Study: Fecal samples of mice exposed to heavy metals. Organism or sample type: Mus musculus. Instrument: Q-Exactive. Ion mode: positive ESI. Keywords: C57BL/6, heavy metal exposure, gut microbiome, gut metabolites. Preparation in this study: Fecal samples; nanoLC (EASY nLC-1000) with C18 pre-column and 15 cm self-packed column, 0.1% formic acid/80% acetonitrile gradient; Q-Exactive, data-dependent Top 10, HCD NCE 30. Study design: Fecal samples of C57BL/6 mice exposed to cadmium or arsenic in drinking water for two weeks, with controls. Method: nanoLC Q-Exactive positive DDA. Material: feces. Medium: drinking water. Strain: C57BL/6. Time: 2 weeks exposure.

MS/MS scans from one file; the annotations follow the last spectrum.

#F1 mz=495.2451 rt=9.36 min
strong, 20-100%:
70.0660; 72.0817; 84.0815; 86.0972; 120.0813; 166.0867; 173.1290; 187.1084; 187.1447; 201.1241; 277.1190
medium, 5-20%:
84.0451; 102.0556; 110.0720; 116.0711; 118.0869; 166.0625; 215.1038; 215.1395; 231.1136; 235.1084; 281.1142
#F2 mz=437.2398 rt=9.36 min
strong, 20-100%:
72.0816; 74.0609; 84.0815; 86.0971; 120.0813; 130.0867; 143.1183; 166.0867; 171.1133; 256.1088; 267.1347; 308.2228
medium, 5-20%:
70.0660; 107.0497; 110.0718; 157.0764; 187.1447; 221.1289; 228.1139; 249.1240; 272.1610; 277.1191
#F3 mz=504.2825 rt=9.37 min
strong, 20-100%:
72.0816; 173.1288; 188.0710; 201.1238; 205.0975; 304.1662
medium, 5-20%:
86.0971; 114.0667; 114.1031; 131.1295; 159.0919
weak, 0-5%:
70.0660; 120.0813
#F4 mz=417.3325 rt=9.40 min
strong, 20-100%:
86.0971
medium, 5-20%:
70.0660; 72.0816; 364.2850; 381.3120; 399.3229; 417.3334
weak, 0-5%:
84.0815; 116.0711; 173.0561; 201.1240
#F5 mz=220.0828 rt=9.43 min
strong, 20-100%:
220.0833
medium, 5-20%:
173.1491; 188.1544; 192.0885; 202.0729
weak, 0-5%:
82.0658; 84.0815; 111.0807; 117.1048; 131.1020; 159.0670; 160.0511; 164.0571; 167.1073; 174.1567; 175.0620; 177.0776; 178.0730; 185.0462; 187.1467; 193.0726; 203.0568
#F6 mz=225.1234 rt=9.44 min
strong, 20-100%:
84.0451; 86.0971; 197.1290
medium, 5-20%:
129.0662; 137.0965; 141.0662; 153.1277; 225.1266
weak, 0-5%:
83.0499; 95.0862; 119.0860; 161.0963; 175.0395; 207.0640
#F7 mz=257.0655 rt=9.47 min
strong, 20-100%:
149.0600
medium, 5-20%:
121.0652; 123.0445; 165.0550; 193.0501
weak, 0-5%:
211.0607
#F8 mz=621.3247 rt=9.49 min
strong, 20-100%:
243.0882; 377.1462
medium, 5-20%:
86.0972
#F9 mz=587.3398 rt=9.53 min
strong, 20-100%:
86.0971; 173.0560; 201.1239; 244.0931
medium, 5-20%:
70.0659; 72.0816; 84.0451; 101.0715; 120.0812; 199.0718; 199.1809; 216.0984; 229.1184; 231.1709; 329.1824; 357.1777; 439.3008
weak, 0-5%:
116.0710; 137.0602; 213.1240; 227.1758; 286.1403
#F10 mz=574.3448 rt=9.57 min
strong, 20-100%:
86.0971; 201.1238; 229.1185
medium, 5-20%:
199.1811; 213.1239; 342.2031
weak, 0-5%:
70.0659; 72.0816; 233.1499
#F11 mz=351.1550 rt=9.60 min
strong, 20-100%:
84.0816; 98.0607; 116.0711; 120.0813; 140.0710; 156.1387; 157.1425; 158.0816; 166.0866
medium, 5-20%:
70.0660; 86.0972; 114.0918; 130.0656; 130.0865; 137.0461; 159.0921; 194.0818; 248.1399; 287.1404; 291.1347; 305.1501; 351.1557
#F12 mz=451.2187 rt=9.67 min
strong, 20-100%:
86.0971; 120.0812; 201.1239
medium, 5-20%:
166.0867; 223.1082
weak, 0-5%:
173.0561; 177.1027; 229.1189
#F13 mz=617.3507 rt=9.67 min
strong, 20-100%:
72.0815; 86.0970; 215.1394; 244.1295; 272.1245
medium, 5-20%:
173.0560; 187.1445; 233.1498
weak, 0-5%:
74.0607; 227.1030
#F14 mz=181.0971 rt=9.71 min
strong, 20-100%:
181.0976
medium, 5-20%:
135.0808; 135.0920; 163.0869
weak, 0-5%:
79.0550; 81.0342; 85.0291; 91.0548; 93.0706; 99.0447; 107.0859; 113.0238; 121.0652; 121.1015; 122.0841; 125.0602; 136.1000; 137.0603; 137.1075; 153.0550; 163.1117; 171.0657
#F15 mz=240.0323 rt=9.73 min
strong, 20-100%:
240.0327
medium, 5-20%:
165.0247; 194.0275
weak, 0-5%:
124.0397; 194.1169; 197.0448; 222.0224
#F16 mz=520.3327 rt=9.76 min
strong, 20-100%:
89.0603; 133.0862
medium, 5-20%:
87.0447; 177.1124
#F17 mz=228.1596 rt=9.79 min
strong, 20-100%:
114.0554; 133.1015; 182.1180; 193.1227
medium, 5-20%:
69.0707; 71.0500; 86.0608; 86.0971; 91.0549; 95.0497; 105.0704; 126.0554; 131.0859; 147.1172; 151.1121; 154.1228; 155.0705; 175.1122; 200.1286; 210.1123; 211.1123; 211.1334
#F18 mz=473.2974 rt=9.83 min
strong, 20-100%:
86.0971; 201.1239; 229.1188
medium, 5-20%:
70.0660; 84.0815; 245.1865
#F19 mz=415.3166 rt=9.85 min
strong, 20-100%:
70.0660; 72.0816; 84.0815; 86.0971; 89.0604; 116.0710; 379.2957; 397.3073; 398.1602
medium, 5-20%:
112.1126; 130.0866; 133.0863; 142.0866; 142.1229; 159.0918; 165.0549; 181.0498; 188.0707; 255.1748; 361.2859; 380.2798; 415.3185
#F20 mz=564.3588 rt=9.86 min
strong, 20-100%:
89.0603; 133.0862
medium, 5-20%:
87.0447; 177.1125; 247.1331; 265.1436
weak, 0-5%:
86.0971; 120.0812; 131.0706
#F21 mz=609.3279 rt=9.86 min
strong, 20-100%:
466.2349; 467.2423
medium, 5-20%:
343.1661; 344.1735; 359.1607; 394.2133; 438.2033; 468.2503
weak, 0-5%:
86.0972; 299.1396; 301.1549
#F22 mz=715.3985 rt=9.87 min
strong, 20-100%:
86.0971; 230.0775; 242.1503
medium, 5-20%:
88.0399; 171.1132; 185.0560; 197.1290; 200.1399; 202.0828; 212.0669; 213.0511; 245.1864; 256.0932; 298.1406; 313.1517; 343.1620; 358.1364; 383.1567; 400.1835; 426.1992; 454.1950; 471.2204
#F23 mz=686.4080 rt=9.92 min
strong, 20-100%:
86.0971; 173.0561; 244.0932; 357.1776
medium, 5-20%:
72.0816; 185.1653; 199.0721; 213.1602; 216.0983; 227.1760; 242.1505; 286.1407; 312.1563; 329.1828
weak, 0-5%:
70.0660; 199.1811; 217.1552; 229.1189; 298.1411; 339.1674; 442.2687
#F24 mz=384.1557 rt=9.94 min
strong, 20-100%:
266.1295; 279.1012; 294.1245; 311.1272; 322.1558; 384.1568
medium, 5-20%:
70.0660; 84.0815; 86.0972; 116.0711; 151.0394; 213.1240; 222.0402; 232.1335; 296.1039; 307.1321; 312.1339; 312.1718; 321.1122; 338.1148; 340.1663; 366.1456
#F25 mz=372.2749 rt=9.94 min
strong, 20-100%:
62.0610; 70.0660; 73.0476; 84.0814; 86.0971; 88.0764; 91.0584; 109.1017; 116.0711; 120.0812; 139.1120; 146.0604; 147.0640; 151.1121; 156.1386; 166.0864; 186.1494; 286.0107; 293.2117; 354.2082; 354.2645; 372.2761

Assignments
F1 (495.2451): C23H35N4O8+; most likely C23H34N4O8 as [M+H]+. No structure assigned. (p = 0.97).
Annotated peaks: 70.0660 = C4H8N+; 72.0817 = C4H10N+; 84.0451 = C4H6NO+; 84.0815 = C5H10N+; 86.0972 = C5H12N+; 102.0556 = C4H8NO2+; 110.0720 = C5H8N3+; 116.0711 = C5H10NO2+; 118.0869 = C5H12NO2+; 120.0813 = C8H10N+; 166.0625 = C7H8N3O2+; 166.0867 = C9H12NO2+; 173.1290 = C8H17N2O2+; 187.1084 = C8H15N2O3+; 187.1447 = C9H19N2O2+; 201.1241 = C9H17N2O3+; 215.1038 = C9H15N2O4+; 215.1395 = C10H19N2O3+; 231.1136 = C13H15N2O2+; 235.1084 = C12H15N2O3+; 277.1190 = C14H17N2O4+; 281.1142 = C13H17N2O5+
F2 (437.2398): C21H33N4O6+; most likely C21H32N4O6 as [M+H]+. No structure assigned.
Annotated peaks: 70.0660 = C4H8N+; 72.0816 = C4H10N+; 74.0609 = C3H8NO+; 84.0815 = C5H10N+; 86.0971 = C5H12N+; 107.0497 = C7H7O+; 110.0718 = C5H8N3+; 120.0813 = C8H10N+; 130.0867 = C6H12NO2+; 143.1183 = C7H15N2O+; 157.0764 = C10H9N2+; 166.0867 = C9H12NO2+; 171.1133 = C8H15N2O2+; 187.1447 = C9H19N2O2+; 221.1289 = C12H17N2O2+; 228.1139 = C13H14N3O+; 249.1240 = C13H17N2O3+ (C8H16N2O3 lost); 267.1347 = C13H19N2O4+ (C8H14N2O2 lost); 272.1610 = C12H22N3O4+ (C9H11NO2 lost); 277.1191 = C14H17N2O4+ (C7H16N2O2 lost); 308.2228 = C18H30NO3+ (C3H3N3O3 lost)
Ranked candidates for C21H32N4O6 [M+H]+: 0.13 CC(C)CC(NC(=O)CN)C(=O)NC(C(=O)NC(Cc1ccccc1)C(=O)O)C(C)O (in silico); 0.87 something else
F3 (504.2825): C25H38N5O6+; most likely C25H37N5O6 as [M+H]+. No structure assigned.
Annotated peaks: 70.0660 = C4H8N+; 72.0816 = C4H10N+; 86.0971 = C5H12N+; 114.0667 = C4H8N3O+; 114.1031 = C5H12N3+; 120.0813 = C8H10N+; 131.1295 = C5H15N4+; 159.0919 = C10H11N2+; 173.1288 = C8H17N2O2+; 188.0710 = C11H10NO2+; 201.1238 = C9H17N2O3+; 205.0975 = C11H13N2O2+; 304.1662 = C16H22N3O3+
Ranked candidates for C25H37N5O6 [M+H]+: 0.09 CC(C)C(NC(=O)C(N)C(C)O)C(=O)NC(C(=O)NC(Cc1c[nH]c2ccccc12)C(=O)O)C(C)C (in silico); 0.03 CC(C)CC(NC(=O)C(N)CO)C(=O)NC(C(=O)NC(Cc1c[nH]c2ccccc12)C(=O)O)C(C)C (in silico); 0.88 something else
F4 (417.3325): C22H45N2O5+; most likely C22H44N2O5 as [M+H]+. No structure assigned. (p = 0.76).
Annotated peaks: 70.0660 = C4H8N+; 72.0816 = C4H10N+; 84.0815 = C5H10N+; 86.0971 = C5H12N+; 116.0711 = C5H10NO2+; 173.0561 = C6H9N2O4+; 201.1240 = C9H17N2O3+; 364.2850 = C22H38NO3+ (2 H2O + NH3 lost); 381.3120 = C22H41N2O3+ (2 H2O lost); 399.3229 = C22H43N2O4+ (H2O lost); 417.3334 = C22H45N2O5+ (precursor)
F5 (220.0828): C9H10N5O2+; most likely C9H9N5O2 as [M+H]+. No structure assigned. Likely class: Pteridines and derivatives.
Annotated peaks: 82.0658 = C5H8N+ (C4H2N4O2 lost); 159.0670 = C8H7N4+ (CH3NO2 lost); 160.0511 = C8H6N3O+ (CH4N2O lost); 164.0571 = C6H6N5O+ (C3H4O lost); 175.0620 = C8H7N4O+ (CH3NO lost); 177.0776 = C8H9N4O+ (HNCO lost); 178.0730 = C7H8N5O+ (C2H2O lost); 185.0462 = C9H5N4O+ (H2O + NH3 lost); 192.0885 = C8H10N5O+ (CO lost); 193.0726 = C8H9N4O2+ (HCN lost); 202.0729 = C9H8N5O+ (H2O lost); 203.0568 = C9H7N4O2+ (NH3 lost); 220.0833 = C9H10N5O2+ (precursor)
Ranked candidates for C9H9N5O2 [M+H]+: 0.30 2-amino-6-propanoyl-3H-pteridin-4-one, CCC(=O)c1cnc2nc(N)[nH]c(=O)c2n1; 0.04 2-amino-7-propanoyl-3H-pteridin-4-one, CCC(=O)c1cnc2c(=O)[nH]c(N)nc2n1; 0.04 Nc1nc2n[nH]c(CC#CCO)c2c(=O)[nH]1; 0.04 2-amino-6-[(E)-prop-1-enyl]-3,8-dihydropteridine-4,7-dione, CC=Cc1nc2c(=O)[nH]c(N)nc2[nH]c1=O; 0.58 something else
F6 (225.1234): Ion formula C11H17N2O3+; adduct and structure open.
Annotated peaks: 83.0499 = C5H7O+ (C6H10N2O2 lost); 84.0451 = C4H6NO+ (C7H11NO2 lost); 86.0971 = C5H12N+ (C6H5NO3 lost); 95.0862 = C7H11+ (C4H6N2O3 lost); 119.0860 = C9H11+ (C2H6N2O3 lost); 129.0662 = C5H9N2O2+ (C6H8O lost); 137.0965 = C9H13O+ (C2H4N2O2 lost); 141.0662 = C6H9N2O2+ (C5H8O lost); 153.1277 = C10H17O+ (CN2O2 lost); 197.1290 = C10H17N2O2+ (CO lost); 225.1266 = C11H17N2O3+ (precursor)
F7 (257.0655): C11H13O7+; most likely C11H12O7 as [M+H]+. No structure assigned. (p = 0.73).
Annotated peaks: 121.0652 = C8H9O+ (C3H4O6 lost); 123.0445 = C7H7O2+ (C4H6O5 lost); 149.0600 = C9H9O2+ (C2H4O5 lost); 165.0550 = C9H9O3+ (C2H4O4 lost); 193.0501 = C10H9O4+ (CH2O2 + H2O lost); 211.0607 = C10H11O5+ (CH2O2 lost)
F8 (621.3247): Unassigned.
F9 (587.3398): C26H47N6O9+; most likely C26H46N6O9 as [M+H]+. No structure assigned. Likely class: Carboxylic acids and derivatives. (p = 0.98).
Annotated peaks: 70.0659 = C4H8N+; 72.0816 = C4H10N+; 84.0451 = C4H6NO+; 86.0971 = C5H12N+; 101.0715 = C4H9N2O+; 116.0710 = C5H10NO2+; 120.0812 = C8H10N+; 137.0602 = C8H9O2+; 173.0560 = C6H9N2O4+; 199.0718 = C8H11N2O4+; 199.1809 = C11H23N2O+; 201.1239 = C9H17N2O3+; 213.1240 = C10H17N2O3+; 216.0984 = C8H14N3O4+; 227.1758 = C12H23N2O2+; 229.1184 = C10H17N2O4+; 231.1709 = C11H23N2O3+; 244.0931 = C9H14N3O5+; 286.1403 = C12H20N3O5+; 357.1777 = C15H25N4O6+
F10 (574.3448): C26H48N5O9+; most likely C26H47N5O9 as [M+H]+. No structure assigned. (p = 0.98).
Annotated peaks: 70.0659 = C4H8N+; 72.0816 = C4H10N+; 86.0971 = C5H12N+; 199.1811 = C11H23N2O+; 201.1238 = C9H17N2O3+; 213.1239 = C10H17N2O3+; 229.1185 = C10H17N2O4+; 233.1499 = C10H21N2O4+; 342.2031 = C16H28N3O5+
F11 (351.1550): C17H23N2O6+; most likely C17H22N2O6 as [M+H]+. No structure assigned.
Annotated peaks: 70.0660 = C4H8N+; 84.0816 = C5H10N+; 86.0972 = C5H12N+; 98.0607 = C5H8NO+; 114.0918 = C6H12NO+; 116.0711 = C5H10NO2+; 120.0813 = C8H10N+; 130.0656 = C9H8N+; 130.0865 = C6H12NO2+; 140.0710 = C7H10NO2+; 156.1387 = C9H18NO+ (C8H5NO5 lost); 158.0816 = C7H12NO3+ (C10H11NO3 lost); 159.0921 = C10H11N2+ (C7H12O6 lost); 166.0866 = C9H12NO2+ (C8H11NO4 lost); 194.0818 = C10H12NO3+ (C7H11NO3 lost); 287.1404 = C16H19N2O3+ (CH2O2 + H2O lost); 291.1347 = C15H19N2O4+ (C2H4O2 lost); 305.1501 = C16H21N2O4+ (CH2O2 lost); 351.1557 = C17H23N2O6+ (precursor)
Ranked candidates for C17H22N2O6 [M+H]+: 0.13 CC(=O)C(C)NC(CC(=O)O)C(=O)NC(Cc1ccccc1)C(=O)O (in silico); 0.87 something else
F12 (451.2187): Ion formula C21H31N4O7+; adduct and structure open.
Annotated peaks: 86.0971 = C5H12N+; 120.0812 = C8H10N+; 166.0867 = C9H12NO2+; 173.0561 = C6H9N2O4+; 177.1027 = C10H13N2O+; 201.1239 = C9H17N2O3+; 223.1082 = C11H15N2O3+; 229.1189 = C10H17N2O4+
F13 (617.3507): Ion formula C27H49N6O10+; adduct and structure open. (p = 0.93).
Annotated peaks: 72.0815 = C4H10N+; 74.0607 = C3H8NO+; 86.0970 = C5H12N+; 173.0560 = C6H9N2O4+; 187.1445 = C9H19N2O2+; 215.1394 = C10H19N2O3+; 227.1030 = C10H15N2O4+; 233.1498 = C10H21N2O4+; 244.1295 = C10H18N3O4+; 272.1245 = C11H18N3O5+
F14 (181.0971): Ion formula C9H13N2O2+; adduct and structure open. (p = 0.99).
Annotated peaks: 79.0550 = C6H7+ (C3H6N2O2 lost); 81.0342 = C5H5O+ (C4H8N2O lost); 85.0291 = C4H5O2+ (C5H8N2 lost); 91.0548 = C7H7+ (C2H6N2O2 lost); 93.0706 = C7H9+ (C2H4N2O2 lost); 99.0447 = C5H7O2+ (C4H6N2 lost); 107.0859 = C8H11+ (CH2N2O2 lost); 121.0652 = C8H9O+ (CH4N2O lost); 125.0602 = C7H9O2+ (C2H4N2 lost); 135.0920 = C8H11N2+ (CH2O2 lost); 136.1000 = C8H12N2+•; 137.0603 = C8H9O2+ (CH4N2 lost); 137.1075 = C8H13N2+ (CO2 lost); 163.0869 = C9H11N2O+ (H2O lost); 181.0976 = C9H13N2O2+ (precursor)
F15 (240.0323): C10H10NO4S+; most likely C10H9NO4S as [M+H]+. No structure assigned. (p = 0.71).
Annotated peaks: 124.0397 = C6H6NO2+ (C4H4O2S lost); 165.0247 = C8H7NOS+•; 194.0275 = C9H8NO2S+ (CH2O2 lost); 222.0224 = C10H8NO3S+ (H2O lost); 240.0327 = C10H10NO4S+ (precursor)
Ranked candidates for C10H9NO4S [M+H]+: 0.06 3-(1,3-benzothiazol-6-yl)-2,3-dihydroxypropanoic acid, O=C(O)C(O)C(O)c1ccc2ncsc2c1; 0.05 3-(1,3-benzothiazol-2-yl)-2,3-dihydroxypropanoic acid, O=C(O)C(O)C(O)c1nc2ccccc2s1; 0.89 something else
F16 (520.3327): Neutral formula C22H46O12 ([M+NH4]+); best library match undecaethylene glycol, SMILES OCCOCCOCCOCCOCCOCCOCCOCCOCCOCCOCCO.
Annotated peaks: 87.0447 = C4H7O2+; 89.0603 = C4H9O2+; 133.0862 = C6H13O3+; 177.1124 = C8H17O4+
F17 (228.1596): Ion formula C12H22NO3+; adduct and structure open. (p = 0.96).
Annotated peaks: 69.0707 = C5H9+ (C7H13NO3 lost); 71.0500 = C4H7O+ (C8H15NO2 lost); 91.0549 = C7H7+ (C5H15NO3 lost); 95.0497 = C6H7O+ (C6H15NO2 lost); 105.0704 = C8H9+ (C4H13NO3 lost); 131.0859 = C10H11+ (C2H11NO3 lost); 133.1015 = C10H13+ (C2H9NO3 lost); 147.1172 = C11H15+ (CH7NO3 lost); 151.1121 = C10H15O+ (C2H7NO2 lost); 154.1228 = C9H16NO+ (C3H6O2 lost); 155.0705 = C8H11O3+ (C4H11N lost); 175.1122 = C12H15O+ (2 H2O + NH3 lost); 182.1180 = C10H16NO2+ (C2H6O lost); 193.1227 = C12H17O2+ (H2O + NH3 lost); 200.1286 = C10H18NO3+ (C2H4 lost); 211.1334 = C12H19O3+ (NH3 lost)
F18 (473.2974): Ion formula C22H41N4O7+; adduct and structure open.
Annotated peaks: 70.0660 = C4H8N+; 84.0815 = C5H10N+; 86.0971 = C5H12N+; 201.1239 = C9H17N2O3+; 229.1188 = C10H17N2O4+; 245.1865 = C12H25N2O3+
F19 (415.3166): Best ion formula, uncertain: C22H43N2O5+. This ion alone may not settle the call. (p = 0.55).
Annotated peaks: 70.0660 = C4H8N+; 72.0816 = C4H10N+; 84.0815 = C5H10N+; 86.0971 = C5H12N+; 112.1126 = C7H14N+; 116.0710 = C5H10NO2+; 130.0866 = C6H12NO2+; 142.0866 = C7H12NO2+; 142.1229 = C8H16NO+; 159.0918 = C10H11N2+; 165.0549 = C9H9O3+; 181.0498 = C9H9O4+; 188.0707 = C11H10NO2+; 361.2859 = C22H37N2O2+ (3 H2O lost); 379.2957 = C22H39N2O3+ (2 H2O lost); 380.2798 = C22H38NO4+ (H2O + NH3 lost); 397.3073 = C22H41N2O4+ (H2O lost); 415.3185 = C22H43N2O5+ (precursor)
F20 (564.3588): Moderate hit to dodecaethylene glycol, OCCOCCOCCOCCOCCOCCOCCOCCOCCOCCOCCOCCO; C24H50O13 as [M+NH4]+. The formula is firmer than the structure.
Annotated peaks: 87.0447 = C4H7O2+; 89.0603 = C4H9O2+; 131.0706 = C6H11O3+; 133.0862 = C6H13O3+; 177.1125 = C8H17O4+
F21 (609.3279): C33H45N4O7+; most likely C33H44N4O7 as [M+H]+. No structure assigned. (p = 0.98).
Annotated peaks: 86.0972 = C5H12N+; 299.1396 = C17H19N2O3+; 301.1549 = C17H21N2O3+; 343.1661 = C19H23N2O4+; 344.1735 = C16H26NO7+; 359.1607 = C19H23N2O5+; 394.2133 = C23H28N3O3+; 438.2033 = C24H28N3O5+ (C9H17NO2 lost); 466.2349 = C26H32N3O5+ (C7H13NO2 lost); 467.2423 = C26H33N3O5+•; 468.2503 = C26H34N3O5+ (C7H11NO2 lost)
F22 (715.3985): C31H55N8O11+; most likely C31H54N8O11 as [M+H]+. No structure assigned. (p = 0.99).
Annotated peaks: 86.0971 = C5H12N+; 88.0399 = C3H6NO2+; 171.1132 = C8H15N2O2+; 185.0560 = C7H9N2O4+; 197.1290 = C10H17N2O2+; 200.1399 = C9H18N3O2+; 202.0828 = C7H12N3O4+; 212.0669 = C8H10N3O4+; 213.0511 = C8H9N2O5+; 230.0775 = C8H12N3O5+; 242.1503 = C11H20N3O3+; 245.1864 = C12H25N2O3+; 256.0932 = C10H14N3O5+; 298.1406 = C13H20N3O5+; 454.1950 = C19H28N5O8+
F23 (686.4080): C31H56N7O10+; most likely C31H55N7O10 as [M+H]+. No structure assigned. (p = 0.97).
Annotated peaks: 70.0660 = C4H8N+; 72.0816 = C4H10N+; 86.0971 = C5H12N+; 173.0561 = C6H9N2O4+; 185.1653 = C10H21N2O+; 199.0721 = C8H11N2O4+; 199.1811 = C11H23N2O+; 213.1602 = C11H21N2O2+; 216.0983 = C8H14N3O4+; 217.1552 = C10H21N2O3+; 227.1760 = C12H23N2O2+; 229.1189 = C10H17N2O4+; 242.1505 = C11H20N3O3+; 244.0932 = C9H14N3O5+; 286.1407 = C12H20N3O5+; 312.1563 = C14H22N3O5+
F24 (384.1557): C20H22N3O5+; most likely C20H21N3O5 as [M+H]+. No structure assigned.
Annotated peaks: 70.0660 = C4H8N+; 84.0815 = C5H10N+; 86.0972 = C5H12N+; 116.0711 = C5H10NO2+; 151.0394 = C8H7O3+; 213.1240 = C10H17N2O3+ (C10H5NO2 lost); 222.0402 = C10H8NO5+ (C10H14N2 lost); 232.1335 = C14H18NO2+ (C6H4N2O3 lost); 266.1295 = C16H16N3O+ (C4H6O4 lost); 279.1012 = C16H13N3O2+•; 294.1245 = C17H16N3O2+ (C3H6O3 lost); 296.1039 = C16H14N3O3+ (C4H8O2 lost); 307.1321 = C18H17N3O2+•; 311.1272 = C17H17N3O3+•; 312.1718 = C18H22N3O2+ (C2O3 lost); 322.1558 = C19H20N3O2+ (CH2O3 lost); 338.1148 = C18H16N3O4+ (C2H6O lost); 340.1663 = C19H22N3O3+ (CO2 lost); 366.1456 = C20H20N3O4+ (H2O lost); 384.1568 = C20H22N3O5+ (precursor)
F25 (372.2749): C20H38NO5+; most likely C20H37NO5 as [M+H]+. No structure assigned.
Annotated peaks: 62.0610 = C2H8NO+; 70.0660 = C4H8N+; 84.0814 = C5H10N+; 86.0971 = C5H12N+; 88.0764 = C4H10NO+; 109.1017 = C8H13+; 116.0711 = C5H10NO2+; 120.0812 = C8H10N+; 139.1120 = C9H15O+; 146.0604 = C9H8NO+; 151.1121 = C10H15O+; 156.1386 = C9H18NO+; 166.0864 = C9H12NO2+; 186.1494 = C10H20NO2+ (C10H18O3 lost); 293.2117 = C18H29O3+ (C2H9NO2 lost); 354.2645 = C20H36NO4+ (H2O lost); 372.2761 = C20H38NO5+ (precursor)
